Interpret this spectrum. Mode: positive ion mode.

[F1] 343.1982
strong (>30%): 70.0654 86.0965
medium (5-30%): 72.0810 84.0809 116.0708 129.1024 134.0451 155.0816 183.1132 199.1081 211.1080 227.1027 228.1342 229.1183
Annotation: Ion C15H27N4O5+, likely [M+H]+ of C15H26N4O5; structure open. Estimated probability 0.98. tR 39 s.
Structure candidates for C15H26N4O5 [M+H]+, most likely first: Leu-Asn-Pro, CC(C)CC(N)C(=O)NC(CC(N)=O)C(=O)N1CCCC1C(=O)O (19%) | none of these (81%)

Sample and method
Organism or sample type: Bacteroides cellulosilyticus
Mass spectrometer: Q Exactive
Preparation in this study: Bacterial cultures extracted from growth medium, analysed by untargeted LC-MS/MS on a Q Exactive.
This injection: time: 72 h; material: bacterial culture; treatment: no bile acids (control); strain: G001318345 | Bacteroides cellulosilyticus DSM 14838
Dataset: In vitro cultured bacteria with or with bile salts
